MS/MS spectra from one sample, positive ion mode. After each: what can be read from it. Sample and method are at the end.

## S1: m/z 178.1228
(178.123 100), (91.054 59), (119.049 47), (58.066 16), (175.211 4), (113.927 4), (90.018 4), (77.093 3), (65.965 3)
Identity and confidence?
The ion is C11H16NO+. Confidence 1.00. Retention time: 2.2 min.
Peak assignments: 178.123: C11H16NO+ precursor; 119.049: C8H7O+ loss of C3H9N; 91.054: C7H7+ loss of C4H9NO; 58.066: C3H8N+
Structure candidates for C11H16NO [M]+, most likely first: (3-formylphenyl)methyl-trimethylazanium, C[N+](C)(C)Cc1cccc(C=O)c1 0.34; (2-formylphenyl)methyl-trimethylazanium, C[N+](C)(C)Cc1ccccc1C=O 0.27; trimethyl(phenacyl)azanium, C[N+](C)(C)CC(=O)c1ccccc1 0.16; (4-formylphenyl)methyl-trimethylazanium, C[N+](C)(C)Cc1ccc(C=O)cc1 0.04; none of these 0.19

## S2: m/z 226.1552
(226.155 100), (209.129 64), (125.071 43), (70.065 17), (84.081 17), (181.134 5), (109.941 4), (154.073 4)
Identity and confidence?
Ion C11H20N3O2+, likely [M+H]+ of C11H19N3O2; structure open. Class: Carboxylic acids and derivatives. Confidence 0.82. Retention time: 1.6 min.
Peak assignments: 226.155: C11H20N3O2+ precursor; 209.129: C11H17N2O2+ loss of NH3; 181.134: C10H17N2O+ loss of CH3NO; 125.071: C6H9N2O+; 84.081: C5H10N+; 70.065: C4H8N+
Structure candidates for C11H19N3O2 [M+H]+, most likely first: NCCCCC1NC(=O)C2CCCN2C1=O 0.30; none of these 0.70

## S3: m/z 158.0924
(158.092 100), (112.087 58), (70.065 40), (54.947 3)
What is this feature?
Ion C6H12N3O2+, likely [M+H]+ of C6H11N3O2; structure open. Class: Carboxylic acids and derivatives. Confidence 0.92. Retention time: 2.5 min.
Peak assignments: 158.092: C6H12N3O2+ precursor; 112.087: C5H10N3+ loss of CH2O2; 70.065: C4H8N+ loss of C2H4N2O2
Structure candidates for C6H11N3O2 [M+H]+, most likely first: 2-hydrazinylidene-3-propan-2-yliminopropanoic acid, CC(C)N=CC(=NN)C(=O)O 0.06; 2-(1,2-dihydrotriazol-3-yl)butanoic acid, CCC(C(=O)O)N1C=CNN1 0.04; none of these 0.90

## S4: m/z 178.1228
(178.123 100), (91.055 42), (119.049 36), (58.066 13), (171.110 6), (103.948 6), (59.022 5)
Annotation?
The ion is C11H16NO+. Confidence 1.00. Retention time: 1.9 min.
Peak assignments: 178.123: C11H16NO+ precursor; 119.049: C8H7O+ loss of C3H9N; 91.055: C7H7+ loss of C4H9NO; 58.066: C3H8N+
Structure candidates for C11H16NO [M]+, most likely first: (3-formylphenyl)methyl-trimethylazanium, C[N+](C)(C)Cc1cccc(C=O)c1 0.34; (2-formylphenyl)methyl-trimethylazanium, C[N+](C)(C)Cc1ccccc1C=O 0.27; trimethyl(phenacyl)azanium, C[N+](C)(C)CC(=O)c1ccccc1 0.16; (4-formylphenyl)methyl-trimethylazanium, C[N+](C)(C)Cc1ccc(C=O)cc1 0.04; none of these 0.19

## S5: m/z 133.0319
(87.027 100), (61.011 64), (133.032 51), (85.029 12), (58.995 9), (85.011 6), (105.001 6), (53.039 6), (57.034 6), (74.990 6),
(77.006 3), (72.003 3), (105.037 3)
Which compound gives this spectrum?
The ion is C5H9O2S+. Confidence 1.00. Retention time: 1.6 min.
Peak assignments: 133.032: C5H9O2S+ precursor; 105.001: C3H5O2S+ loss of C2H4; 87.027: C4H7S+ loss of CH2O2; 85.029: C4H5O2+ loss of CH4S; 85.011: C4H5S+ loss of CH4O2; 74.990: C2H3OS+ loss of C3H6O; 61.011: C2H5S+ loss of C3H4O2; 58.995: C2H3S+ loss of C3H6O2; 57.034: C3H5O+ loss of C2H4OS; 53.039: C4H5+ loss of CH4O2S

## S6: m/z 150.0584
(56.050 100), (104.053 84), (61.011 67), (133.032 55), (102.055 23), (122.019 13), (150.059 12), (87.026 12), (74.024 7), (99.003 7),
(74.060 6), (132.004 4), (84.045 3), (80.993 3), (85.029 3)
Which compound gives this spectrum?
Methionine, C5H11NO2S, [M+H]+, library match (level 2). SMILES CSCCC(N)C(=O)O. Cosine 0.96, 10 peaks. Retention time: 1.9 min.
Peak assignments: 150.059: C5H12NO2S+ precursor; 133.032: C5H9O2S+ loss of NH3; 104.053: C4H10NS+ loss of CH2O2; 102.055: C4H8NO2+ loss of CH4S; 87.026: C4H7S+ loss of CH5NO2; 85.029: C4H5O2+ loss of CH7NS; 84.045: C4H6NO+ loss of CH6OS; 74.060: C3H8NO+ loss of C2H4OS; 74.024: C2H4NO2+ loss of C3H8S; 61.011: C2H5S+ loss of C3H7NO2; 56.050: C3H6N+ loss of C2H6O2S

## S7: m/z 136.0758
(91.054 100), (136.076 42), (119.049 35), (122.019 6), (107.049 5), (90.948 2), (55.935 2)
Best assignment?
The ion is C8H10NO+. Possibly formed in the source. Confidence 1.00. Retention time: 2.6 min.
Peak assignments: 136.076: C8H10NO+ precursor; 119.049: C8H7O+ loss of NH3; 107.049: C7H7O+ loss of CH3N; 91.054: C7H7+ loss of CH3NO

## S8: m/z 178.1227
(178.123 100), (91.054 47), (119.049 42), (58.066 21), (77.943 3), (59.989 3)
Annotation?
Ion C11H16NO+, likely [M+H]+ of C11H15NO; structure open. Confidence 0.94. Retention time: 2.5 min.
Peak assignments: 178.123: C11H16NO+ precursor; 119.049: C8H7O+ loss of C3H9N; 91.054: C7H7+ loss of C4H9NO; 58.066: C3H8N+

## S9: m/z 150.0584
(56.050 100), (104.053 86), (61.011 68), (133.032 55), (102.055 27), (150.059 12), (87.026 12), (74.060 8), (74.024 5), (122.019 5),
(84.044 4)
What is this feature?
C5H11NO2S, seen as [M+H]+. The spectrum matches Methionine, S(C)CCC(N)C(=O)O (MSI level 2). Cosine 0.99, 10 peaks. Retention time: 1.8 min.
Peak assignments: 150.059: C5H12NO2S+ precursor; 133.032: C5H9O2S+ loss of NH3; 104.053: C4H10NS+ loss of CH2O2; 102.055: C4H8NO2+ loss of CH4S; 87.026: C4H7S+ loss of CH5NO2; 84.044: C4H6NO+ loss of CH6OS; 74.060: C3H8NO+ loss of C2H4OS; 74.024: C2H4NO2+ loss of C3H8S; 61.011: C2H5S+ loss of C3H7NO2; 56.050: C3H6N+ loss of C2H6O2S

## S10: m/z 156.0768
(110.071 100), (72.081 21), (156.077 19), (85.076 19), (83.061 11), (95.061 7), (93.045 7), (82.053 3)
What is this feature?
[M+H]+ of histidine (C6H9N3O2); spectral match. NC(Cc1cnc[nH]1)C(=O)O. Class: Organic acids and derivatives / Carboxylic acids and derivatives. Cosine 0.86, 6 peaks. Retention time: 1.3 min.
Peak assignments: 156.077: C6H10N3O2+ precursor; 110.071: C5H8N3+ histidine immonium; 95.061: C5H7N2+ loss of CH3NO2; 93.045: C5H5N2+ loss of CH5NO2; 83.061: C4H7N2+ (*Cc1cnc[nH]1)

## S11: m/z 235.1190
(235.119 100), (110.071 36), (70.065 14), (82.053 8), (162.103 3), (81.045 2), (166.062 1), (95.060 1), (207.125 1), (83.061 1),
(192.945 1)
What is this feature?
Level 2: Cyclo(his-pro) | C11H14N4O2 | [M+H]+ | O=C1NC(Cc2cnc[nH]2)C(=O)N2CCCC12 No standard was run, so an isomer is possible. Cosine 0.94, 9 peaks. Retention time: 2.7 min.
Peak assignments: 235.119: C11H15N4O2+ precursor; 207.125: C10H15N4O+ loss of CO; 166.062: C7H8N3O2+ loss of C4H7N; 162.103: C9H12N3+ loss of C2H3NO2; 110.071: C5H8N3+; 95.060: C5H7N2+; 83.061: C4H7N2+; 81.045: C4H5N2+; 70.065: C4H8N+

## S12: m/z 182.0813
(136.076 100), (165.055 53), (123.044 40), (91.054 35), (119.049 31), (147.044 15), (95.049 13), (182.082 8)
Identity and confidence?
[M+H]+, C9H11NO3, NC(Cc1ccc(O)cc1)C(=O)O, Tyrosine [level 2]. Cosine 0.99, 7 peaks. Retention time: 2.7 min.
Peak assignments: 182.082: C9H12NO3+ precursor; 165.055: C9H9O3+ loss of NH3; 147.044: C9H7O2+ loss of H2O + NH3; 136.076: C8H10NO+ loss of CH2O2; 123.044: C7H7O2+ loss of C2H5NO; 119.049: C8H7O+ loss of CH5NO2; 95.049: C6H7O+ loss of C3H5NO2; 91.054: C7H7+ loss of C2H5NO3

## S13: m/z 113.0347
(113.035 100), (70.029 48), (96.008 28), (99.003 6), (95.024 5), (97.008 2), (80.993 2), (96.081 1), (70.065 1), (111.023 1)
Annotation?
Ion C4H5N2O2+, likely [M+H]+ of C4H4N2O2; structure open. Confidence 0.98. Retention time: 1.7 min.
Peak assignments: 113.035: C4H5N2O2+ precursor; 96.008: C4H2NO2+ loss of NH3; 95.024: C4H3N2O+ loss of H2O; 70.029: C3H4NO+ loss of HNCO
Structure candidates for C4H4N2O2 [M+H]+, most likely first: Uracil, O=c1cc[nH]c(=O)[nH]1 0.42; none of these 0.58

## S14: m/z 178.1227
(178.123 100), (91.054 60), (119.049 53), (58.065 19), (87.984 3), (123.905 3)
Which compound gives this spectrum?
Ion C11H16NO+, likely [M+H]+ of C11H15NO; structure open. Confidence 0.94. Retention time: 2.7 min.
Peak assignments: 178.123: C11H16NO+ precursor; 119.049: C8H7O+ loss of C3H9N; 91.054: C7H7+ loss of C4H9NO; 58.065: C3H8N+

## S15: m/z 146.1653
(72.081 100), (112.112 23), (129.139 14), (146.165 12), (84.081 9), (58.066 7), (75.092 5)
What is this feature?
[M+H]+, C7H19N3, NCCCCNCCCN, spermidine [level 2]. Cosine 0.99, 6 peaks. Retention time: 1.0 min.
Peak assignments: 146.165: C7H20N3+ precursor; 129.139: C7H17N2+ loss of NH3; 75.092: C3H11N2+ loss of C4H9N; 72.081: C4H10N+ (*CCCCN); 58.066: C3H8N+ loss of C4H12N2

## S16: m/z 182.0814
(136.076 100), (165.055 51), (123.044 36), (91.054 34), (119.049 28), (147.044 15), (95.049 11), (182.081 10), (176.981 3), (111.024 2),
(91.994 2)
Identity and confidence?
[M+H]+ of Tyrosine (C9H11NO3); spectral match. c1cc(O)ccc1CC(N)C(=O)O. Class: Organic acids and derivatives / Carboxylic acids and derivatives. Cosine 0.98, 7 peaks. Retention time: 2.3 min.
Peak assignments: 182.081: C9H12NO3+ precursor; 165.055: C9H9O3+ loss of NH3; 147.044: C9H7O2+ loss of H2O + NH3; 136.076: C8H10NO+ loss of CH2O2; 123.044: C7H7O2+ loss of C2H5NO; 119.049: C8H7O+ loss of CH5NO2; 95.049: C6H7O+ loss of C3H5NO2; 91.054: C7H7+ loss of C2H5NO3

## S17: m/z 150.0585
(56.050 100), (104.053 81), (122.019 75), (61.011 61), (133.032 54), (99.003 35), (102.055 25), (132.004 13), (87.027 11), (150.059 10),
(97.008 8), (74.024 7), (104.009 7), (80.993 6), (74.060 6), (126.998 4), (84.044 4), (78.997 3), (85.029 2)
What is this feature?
Best structure, with high confidence: Methionine, CSCCC(N)C(=O)O (C5H11NO2S, [M+H]+). Class: Carboxylic acids and derivatives. Confidence 0.90. Retention time: 2.0 min.
Peak assignments: 150.059: C5H12NO2S+ precursor; 133.032: C5H9O2S+ loss of NH3; 104.053: C4H10NS+ loss of CH2O2; 102.055: C4H8NO2+ loss of CH4S; 87.027: C4H7S+ loss of CH5NO2; 74.060: C3H8NO+ loss of C2H4OS; 74.024: C2H4NO2+ loss of C3H8S; 61.011: C2H5S+ loss of C3H7NO2; 56.050: C3H6N+ loss of C2H6O2S
Structure candidates for C5H11NO2S [M+H]+, most likely first: Methionine, CSCCC(N)C(=O)O 0.90; none of these 0.10

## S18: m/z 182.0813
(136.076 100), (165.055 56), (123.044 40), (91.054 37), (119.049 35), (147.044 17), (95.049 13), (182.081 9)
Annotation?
Neutral formula C9H11NO3 ([M+H]+); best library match Tyrosine, SMILES NC(Cc1ccc(O)cc1)C(=O)O. Retention time: 2.6 min.
Peak assignments: 182.081: C9H12NO3+ precursor; 165.055: C9H9O3+ loss of NH3; 147.044: C9H7O2+ loss of H2O + NH3; 136.076: C8H10NO+ loss of CH2O2; 123.044: C7H7O2+ loss of C2H5NO; 119.049: C8H7O+ loss of CH5NO2; 95.049: C6H7O+ loss of C3H5NO2; 91.054: C7H7+ loss of C2H5NO3

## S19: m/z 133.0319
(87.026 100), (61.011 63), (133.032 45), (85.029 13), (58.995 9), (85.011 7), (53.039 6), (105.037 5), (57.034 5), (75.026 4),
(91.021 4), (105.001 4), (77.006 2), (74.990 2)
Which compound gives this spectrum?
The ion is C5H9O2S+. Class: Lactones. Confidence 1.00. Retention time: 1.9 min.
Peak assignments: 133.032: C5H9O2S+ precursor; 105.037: C4H9OS+ loss of CO; 87.026: C4H7S+ loss of CH2O2; 85.029: C4H5O2+ loss of CH4S; 85.011: C4H5S+ loss of CH4O2; 75.026: C3H7S+ loss of C2H2O2; 61.011: C2H5S+ loss of C3H4O2; 58.995: C2H3S+ loss of C3H6O2; 57.034: C3H5O+ loss of C2H4OS; 53.039: C4H5+ loss of CH4O2S

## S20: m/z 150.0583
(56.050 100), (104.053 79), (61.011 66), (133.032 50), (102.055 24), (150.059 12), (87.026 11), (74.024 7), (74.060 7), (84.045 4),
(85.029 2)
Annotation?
C5H11NO2S, seen as [M+H]+. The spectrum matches Methionine, CSCCC(N)C(=O)O (MSI level 2). A positional isomer or stereoisomer could give the same spectrum. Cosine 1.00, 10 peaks. Retention time: 2.2 min.
Peak assignments: 150.059: C5H12NO2S+ precursor; 133.032: C5H9O2S+ loss of NH3; 104.053: C4H10NS+ loss of CH2O2; 102.055: C4H8NO2+ loss of CH4S; 87.026: C4H7S+ loss of CH5NO2; 85.029: C4H5O2+ loss of CH7NS; 84.045: C4H6NO+ loss of CH6OS; 74.060: C3H8NO+ loss of C2H4OS; 74.024: C2H4NO2+ loss of C3H8S; 61.011: C2H5S+ loss of C3H7NO2; 56.050: C3H6N+ loss of C2H6O2S

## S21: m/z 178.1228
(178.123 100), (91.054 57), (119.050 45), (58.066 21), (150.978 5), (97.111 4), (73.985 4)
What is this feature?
The ion is C11H16NO+. Confidence 1.00. Retention time: 1.6 min.
Peak assignments: 178.123: C11H16NO+ precursor; 119.050: C8H7O+ loss of C3H9N; 91.054: C7H7+ loss of C4H9NO; 58.066: C3H8N+
Structure candidates for C11H16NO [M]+, most likely first: (3-formylphenyl)methyl-trimethylazanium, C[N+](C)(C)Cc1cccc(C=O)c1 0.34; (2-formylphenyl)methyl-trimethylazanium, C[N+](C)(C)Cc1ccccc1C=O 0.27; trimethyl(phenacyl)azanium, C[N+](C)(C)CC(=O)c1ccccc1 0.16; (4-formylphenyl)methyl-trimethylazanium, C[N+](C)(C)Cc1ccc(C=O)cc1 0.04; none of these 0.19

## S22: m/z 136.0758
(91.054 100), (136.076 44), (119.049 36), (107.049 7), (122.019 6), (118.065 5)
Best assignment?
The ion is C8H10NO+. Possibly formed in the source. Confidence 1.00. Retention time: 2.5 min.
Peak assignments: 136.076: C8H10NO+ precursor; 119.049: C8H7O+ loss of NH3; 118.065: C8H8N+ loss of H2O; 107.049: C7H7O+ loss of CH3N; 91.054: C7H7+ loss of CH3NO

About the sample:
Organism: Camellia sinensis
Mass spectrometer: Thermo Q-Exactive Focus
Sample: material: dark tea leaves
Data set: 20211130 LC-MS dataFiles ChineseDarkTeas Fungi
